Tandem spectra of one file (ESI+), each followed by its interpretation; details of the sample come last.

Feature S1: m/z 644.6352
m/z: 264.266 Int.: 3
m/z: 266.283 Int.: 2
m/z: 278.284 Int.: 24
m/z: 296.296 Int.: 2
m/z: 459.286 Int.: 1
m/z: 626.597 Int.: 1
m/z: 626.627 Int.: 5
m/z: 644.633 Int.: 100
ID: C43H82NO2+; most likely C43H83NO3 as [M+H-H2O]+. No structure assigned. RT 8.6 min.
Assigned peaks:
  266.283 C18H36N+
  278.284 C19H36N+
  296.296 C19H38NO+
  626.627 C43H80NO+
  644.633 C43H82NO2+ precursor

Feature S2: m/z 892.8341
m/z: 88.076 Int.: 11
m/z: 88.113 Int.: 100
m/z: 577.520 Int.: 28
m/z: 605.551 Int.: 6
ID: Ion formula C56H110NO6+; adduct and structure open. RT 10.2 min.
Assigned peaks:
  577.520 C37H69O4+
  605.551 C39H73O4+

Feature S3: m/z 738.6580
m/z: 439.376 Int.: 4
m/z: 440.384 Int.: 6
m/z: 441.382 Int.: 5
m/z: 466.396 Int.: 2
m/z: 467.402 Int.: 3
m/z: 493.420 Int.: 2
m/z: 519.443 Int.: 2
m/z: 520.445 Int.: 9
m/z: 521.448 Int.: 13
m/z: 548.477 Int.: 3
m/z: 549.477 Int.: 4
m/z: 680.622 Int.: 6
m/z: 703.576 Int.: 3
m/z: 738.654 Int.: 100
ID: Formula only (level 4): ion C45H88NO6+; adduct uncertain. RT 9.1 min.
Assigned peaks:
  439.376 C27H51O4+
  680.622 C42H82NO5+
  738.654 C45H88NO6+ precursor

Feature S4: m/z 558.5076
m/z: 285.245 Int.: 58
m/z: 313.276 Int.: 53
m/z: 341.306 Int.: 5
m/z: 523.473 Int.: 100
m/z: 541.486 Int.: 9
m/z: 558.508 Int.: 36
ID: Ion formula C33H68NO5+; adduct and structure open. Class: Glycerolipids. RT 7.3 min.
Assigned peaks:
  313.276 C19H37O3+
  341.306 C21H41O3+
  523.473 C33H63O4+
  541.486 C33H65O5+
  558.508 C33H68NO5+ precursor

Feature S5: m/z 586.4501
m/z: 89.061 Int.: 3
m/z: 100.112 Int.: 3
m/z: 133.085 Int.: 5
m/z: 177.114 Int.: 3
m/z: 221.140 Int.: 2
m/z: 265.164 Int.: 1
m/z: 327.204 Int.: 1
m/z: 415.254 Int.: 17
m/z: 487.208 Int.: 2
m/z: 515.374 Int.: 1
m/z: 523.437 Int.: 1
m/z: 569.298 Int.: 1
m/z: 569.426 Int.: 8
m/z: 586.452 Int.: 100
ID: C29H64NO10+; most likely C29H60O10 as [M+NH4]+. No structure assigned. RT 1.2 min.
Assigned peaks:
  133.085 C6H13O3+
  221.140 C10H21O5+
  265.164 C12H25O6+
  415.254 C18H39O10+
  569.426 C29H61O10+
  586.452 C29H64NO10+ precursor
Possible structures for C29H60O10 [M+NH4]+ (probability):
  24% CCCCCCCCCCCOCCOCCOCCOCCOCCOCCOCCOCCOCCO
  5% CCCCCCCCCC(C)OCCOCCOCCOCCOCCOCCOCCOCCOCCO (in silico)
  71% not listed

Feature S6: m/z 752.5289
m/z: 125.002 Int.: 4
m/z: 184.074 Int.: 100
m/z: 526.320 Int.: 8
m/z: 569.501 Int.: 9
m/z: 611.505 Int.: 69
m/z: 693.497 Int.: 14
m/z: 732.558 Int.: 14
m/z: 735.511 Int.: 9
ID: Ion formula C42H75NO8P+; adduct and structure open. Class: Glycerophospholipids. RT 6.1 min.
Assigned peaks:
  184.074 C5H15NO4P+
  611.505 C40H67O4+

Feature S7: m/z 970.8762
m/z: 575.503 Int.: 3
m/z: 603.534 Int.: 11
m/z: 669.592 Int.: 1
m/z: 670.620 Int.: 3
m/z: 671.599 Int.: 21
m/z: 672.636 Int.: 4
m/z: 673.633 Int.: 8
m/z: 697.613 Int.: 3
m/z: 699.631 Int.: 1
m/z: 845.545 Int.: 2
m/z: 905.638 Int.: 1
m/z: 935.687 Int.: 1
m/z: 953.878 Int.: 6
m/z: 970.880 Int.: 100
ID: The ion is best explained as C62H116NO6+. RT 11.2 min.
Assigned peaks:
  575.503 C37H67O4+
  603.534 C39H71O4+
  671.599 C44H79O4+
  673.633 C41H85O6+
  697.613 C46H81O4+
  699.631 C46H83O4+
  970.880 C62H116NO6+ precursor

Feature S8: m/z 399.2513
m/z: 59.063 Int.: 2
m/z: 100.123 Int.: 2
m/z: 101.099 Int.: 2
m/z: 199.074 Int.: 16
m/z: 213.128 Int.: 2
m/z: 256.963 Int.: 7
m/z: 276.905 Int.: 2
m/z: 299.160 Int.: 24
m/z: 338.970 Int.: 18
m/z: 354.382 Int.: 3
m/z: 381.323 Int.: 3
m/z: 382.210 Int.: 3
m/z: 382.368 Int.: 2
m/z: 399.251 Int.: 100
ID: Tri(butoxyethyl)phosphate, CCCCOCCOP(=O)(OCCOCCCC)OCCOCCCC or a close isomer (C18H39O7P, [M+H]+). Class: Organic phosphoric acids and derivatives. RT 4.9 min.
Assigned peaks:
  213.128 C15H17O+
  299.160 C12H28O6P+
  399.251 C18H40O7P+ precursor
Possible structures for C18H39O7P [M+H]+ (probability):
  46% Tri(butoxyethyl)phosphate, CCCCOCCOP(=O)(OCCOCCCC)OCCOCCCC
  54% not listed

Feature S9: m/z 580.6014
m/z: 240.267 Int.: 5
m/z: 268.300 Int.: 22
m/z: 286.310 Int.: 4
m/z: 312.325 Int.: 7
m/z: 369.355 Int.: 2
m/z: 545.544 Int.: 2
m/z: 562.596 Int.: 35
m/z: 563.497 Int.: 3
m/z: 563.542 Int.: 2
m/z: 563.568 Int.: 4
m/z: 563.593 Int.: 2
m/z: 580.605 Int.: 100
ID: C38H78NO2+; most likely C38H77NO2 as [M+H]+. No structure assigned. RT 8.4 min.
Assigned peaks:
  240.267 C16H34N+
  268.300 C18H38N+
  286.310 C18H40NO+
  312.325 C20H42NO+
  562.596 C38H76NO+
  580.605 C38H78NO2+ precursor
Possible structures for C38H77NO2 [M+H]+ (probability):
  29% N-[(2S,3R)-3-hydroxyoctadecan-2-yl]icosanamide, CCCCCCCCCCCCCCCCCCCC(=O)NC(C)C(O)CCCCCCCCCCCCCCC
  10% N-(1-hydroxyoctadecan-2-yl)icosanamide, CCCCCCCCCCCCCCCCCCCC(=O)NC(CO)CCCCCCCCCCCCCCCC
  61% not listed

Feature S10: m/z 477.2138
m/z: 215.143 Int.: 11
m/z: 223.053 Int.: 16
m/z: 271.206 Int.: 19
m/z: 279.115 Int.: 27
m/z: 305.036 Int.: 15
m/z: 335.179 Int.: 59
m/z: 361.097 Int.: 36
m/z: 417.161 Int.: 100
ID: Ion C24H26FN8O2+; neutral C24H25FN8O2, RDBE 16; structure open. RT 4.6 min.
Assigned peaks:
  361.097 C17H10FN8O+
  417.161 C21H18FN8O+

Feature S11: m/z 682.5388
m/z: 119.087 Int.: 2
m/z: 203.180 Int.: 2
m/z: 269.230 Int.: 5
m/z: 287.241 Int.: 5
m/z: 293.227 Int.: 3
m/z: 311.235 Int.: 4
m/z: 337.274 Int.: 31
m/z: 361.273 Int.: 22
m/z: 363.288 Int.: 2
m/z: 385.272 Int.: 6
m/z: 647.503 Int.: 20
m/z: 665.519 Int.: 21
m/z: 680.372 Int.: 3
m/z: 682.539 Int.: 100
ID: Lipid: DG 40:8 (C43H68O5, [M+NH4]+). RT 7.1 min.
Assigned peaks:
  119.087 C9H11+
  203.180 C15H23+
  293.227 C22H29+
  311.235 C22H31O+
  337.274 C21H37O3+
  361.273 C23H37O3+
  363.288 C23H39O3+
  385.272 C25H37O3+
  647.503 C43H67O4+
  665.519 C43H69O5+
  682.539 C43H72NO5+ precursor

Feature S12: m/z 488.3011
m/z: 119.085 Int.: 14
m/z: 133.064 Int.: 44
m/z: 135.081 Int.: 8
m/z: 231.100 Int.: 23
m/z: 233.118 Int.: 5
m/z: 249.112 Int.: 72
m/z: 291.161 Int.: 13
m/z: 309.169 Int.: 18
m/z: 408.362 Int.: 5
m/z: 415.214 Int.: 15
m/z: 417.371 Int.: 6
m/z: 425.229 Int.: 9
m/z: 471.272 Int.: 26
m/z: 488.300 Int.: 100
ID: Tentative composition C28H42NO6+. RT 1.3 min.
Assigned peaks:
  119.085 C9H11+
  133.064 C9H9O+
  135.081 C9H11O+
  231.100 C14H15O3+
  233.118 C14H17O3+
  249.112 C14H17O4+
  291.161 C17H23O4+
  309.169 C17H25O5+
  415.214 C24H31O6+
  471.272 C28H39O6+
  488.300 C28H42NO6+ precursor

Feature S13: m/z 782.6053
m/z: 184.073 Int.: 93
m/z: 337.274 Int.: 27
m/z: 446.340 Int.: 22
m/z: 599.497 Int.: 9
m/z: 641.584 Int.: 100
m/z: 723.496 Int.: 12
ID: Level 4: C45H85NO7P+. RT 7.8 min.
Assigned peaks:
  184.073 C5H15NO4P+
  337.274 C21H37O3+
  446.340 C24H49NO4P+
  641.584 C43H77O3+

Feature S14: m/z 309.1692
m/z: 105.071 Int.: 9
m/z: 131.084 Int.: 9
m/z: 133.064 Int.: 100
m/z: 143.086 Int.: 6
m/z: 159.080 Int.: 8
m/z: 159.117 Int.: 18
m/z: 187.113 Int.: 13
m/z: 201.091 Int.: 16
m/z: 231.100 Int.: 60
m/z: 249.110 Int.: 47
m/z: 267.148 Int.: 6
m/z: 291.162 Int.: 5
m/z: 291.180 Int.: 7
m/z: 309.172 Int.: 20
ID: Tentative composition C17H25O5+. RT 1.2 min.
Assigned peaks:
  133.064 C9H9O+
  143.086 C11H11+
  159.080 C11H11O+
  159.117 C12H15+
  187.113 C13H15O+
  231.100 C14H15O3+
  249.110 C14H17O4+
  291.162 C17H23O4+
  309.172 C17H25O5+ precursor

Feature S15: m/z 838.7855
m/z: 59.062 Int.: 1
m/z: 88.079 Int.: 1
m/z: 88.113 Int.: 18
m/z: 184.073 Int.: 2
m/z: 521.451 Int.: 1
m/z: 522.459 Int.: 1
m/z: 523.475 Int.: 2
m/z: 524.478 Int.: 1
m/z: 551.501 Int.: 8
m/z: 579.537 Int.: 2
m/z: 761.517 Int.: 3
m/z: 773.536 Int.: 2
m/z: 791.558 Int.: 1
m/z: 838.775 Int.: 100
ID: Ion formula C52H104NO6+; adduct and structure open. RT 10.0 min.
Assigned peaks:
  523.475 C33H63O4+
  551.501 C35H67O4+
  579.537 C37H71O4+

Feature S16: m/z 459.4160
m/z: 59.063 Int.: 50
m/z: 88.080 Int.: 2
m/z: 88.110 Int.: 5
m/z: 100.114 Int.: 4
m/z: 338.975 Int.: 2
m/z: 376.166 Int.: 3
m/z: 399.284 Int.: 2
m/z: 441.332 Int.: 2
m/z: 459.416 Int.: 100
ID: Unknown. RT 3.6 min.

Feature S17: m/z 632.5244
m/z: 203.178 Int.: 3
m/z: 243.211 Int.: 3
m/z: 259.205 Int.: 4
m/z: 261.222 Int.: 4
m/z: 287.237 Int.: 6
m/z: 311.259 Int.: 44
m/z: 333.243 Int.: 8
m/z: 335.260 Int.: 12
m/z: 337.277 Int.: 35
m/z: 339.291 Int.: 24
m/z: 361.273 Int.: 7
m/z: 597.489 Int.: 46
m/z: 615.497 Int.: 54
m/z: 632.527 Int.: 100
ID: Ion formula C39H70NO5+; adduct and structure open. RT 7.0 min.
Assigned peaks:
  243.211 C18H27+
  259.205 C18H27O+
  261.222 C18H29O+
  287.237 C20H31O+
  311.259 C19H35O3+
  333.243 C21H33O3+
  335.260 C21H35O3+
  339.291 C21H39O3+
  361.273 C23H37O3+
  597.489 C39H65O4+
  615.497 C39H67O5+
  632.527 C39H70NO5+ precursor

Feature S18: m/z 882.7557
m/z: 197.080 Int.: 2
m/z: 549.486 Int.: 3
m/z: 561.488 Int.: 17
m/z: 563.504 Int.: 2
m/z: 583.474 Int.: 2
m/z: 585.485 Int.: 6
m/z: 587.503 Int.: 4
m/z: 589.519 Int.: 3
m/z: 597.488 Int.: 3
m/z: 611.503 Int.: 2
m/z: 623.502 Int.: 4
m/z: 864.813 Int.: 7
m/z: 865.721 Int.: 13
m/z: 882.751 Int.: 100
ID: Ion formula C56H100NO6+; adduct and structure open. RT 9.9 min.
Assigned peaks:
  197.080 C10H13O4+
  549.486 C35H65O4+
  561.488 C36H65O4+
  563.504 C36H67O4+
  583.474 C38H63O4+
  585.485 C38H65O4+
  587.503 C38H67O4+
  589.519 C38H69O4+
  597.488 C39H65O4+
  611.503 C40H67O4+
  623.502 C41H67O4+
  882.751 C56H100NO6+ precursor

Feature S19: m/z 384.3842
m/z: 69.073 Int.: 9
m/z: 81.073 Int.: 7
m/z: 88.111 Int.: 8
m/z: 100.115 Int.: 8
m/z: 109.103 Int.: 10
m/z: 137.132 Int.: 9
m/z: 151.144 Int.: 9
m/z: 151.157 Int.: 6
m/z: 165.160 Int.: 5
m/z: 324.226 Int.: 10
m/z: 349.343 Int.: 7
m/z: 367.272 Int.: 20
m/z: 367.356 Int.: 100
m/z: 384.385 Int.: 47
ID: Ion formula C24H50NO2+; adduct and structure open. RT 3.5 min.
Assigned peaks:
  137.132 C10H17+
  367.356 C24H47O2+
  384.385 C24H50NO2+ precursor

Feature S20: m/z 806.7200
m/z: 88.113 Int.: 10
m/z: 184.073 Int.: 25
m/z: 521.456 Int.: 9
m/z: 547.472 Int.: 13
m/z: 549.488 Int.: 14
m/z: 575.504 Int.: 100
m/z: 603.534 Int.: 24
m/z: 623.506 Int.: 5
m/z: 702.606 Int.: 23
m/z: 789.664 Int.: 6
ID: C50H96NO6+; most likely C50H92O6 as [M+NH4]+. No structure assigned. RT 9.2 min.
Assigned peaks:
  521.456 C33H61O4+
  547.472 C35H63O4+
  549.488 C35H65O4+
  575.504 C37H67O4+
  603.534 C39H71O4+

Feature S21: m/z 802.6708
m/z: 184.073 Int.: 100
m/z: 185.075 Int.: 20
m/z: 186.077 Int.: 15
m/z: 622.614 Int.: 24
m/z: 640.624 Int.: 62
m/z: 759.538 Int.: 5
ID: Level 3: PC O-38:1 | C46H92NO7P | [M+H]+. RT 7.6 min.
Assigned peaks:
  184.073 C5H15NO4P+
  622.614 C40H80NO3+
  640.624 C40H82NO4+

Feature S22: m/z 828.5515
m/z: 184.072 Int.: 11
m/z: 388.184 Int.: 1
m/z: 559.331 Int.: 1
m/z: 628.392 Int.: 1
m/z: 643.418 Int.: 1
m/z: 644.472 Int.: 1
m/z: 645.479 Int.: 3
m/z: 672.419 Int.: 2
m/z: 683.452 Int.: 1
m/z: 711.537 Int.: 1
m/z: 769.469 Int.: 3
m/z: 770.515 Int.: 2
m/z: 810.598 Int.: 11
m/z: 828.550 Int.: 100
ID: Level 3: PC 40:9 | C48H78NO8P | [M+H]+. RT 5.4 min.
Assigned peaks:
  184.072 C5H15NO4P+
  770.515 C45H73NO7P+
  828.550 C48H79NO8P+ precursor

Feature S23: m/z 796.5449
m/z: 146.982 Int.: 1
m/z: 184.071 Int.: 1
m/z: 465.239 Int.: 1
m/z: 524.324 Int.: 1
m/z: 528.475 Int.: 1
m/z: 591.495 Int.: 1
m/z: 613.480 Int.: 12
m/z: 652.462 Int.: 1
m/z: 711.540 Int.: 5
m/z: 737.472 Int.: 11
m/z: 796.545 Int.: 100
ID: Lipid PC 34:2;O (C42H80NO9P, [M+Na]+); chains and positions are not fixed. RT 5.5 min.
Assigned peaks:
  146.982 C2H5NaO4P+
  465.239 C23H39NaO6P+
  737.472 C39H71NaO9P+
  796.545 C42H80NNaO9P+ precursor

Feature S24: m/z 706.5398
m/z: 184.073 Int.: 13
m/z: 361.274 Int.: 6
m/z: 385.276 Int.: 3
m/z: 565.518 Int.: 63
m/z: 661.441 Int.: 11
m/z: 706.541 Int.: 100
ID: Ion formula C38H77NO8P+; adduct and structure open. RT 7.0 min.
Assigned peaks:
  184.073 C5H15NO4P+
  361.274 C23H37O3+
  565.518 C36H69O4+
  706.541 C38H77NO8P+ precursor

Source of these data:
Run type: pooled QC
Method: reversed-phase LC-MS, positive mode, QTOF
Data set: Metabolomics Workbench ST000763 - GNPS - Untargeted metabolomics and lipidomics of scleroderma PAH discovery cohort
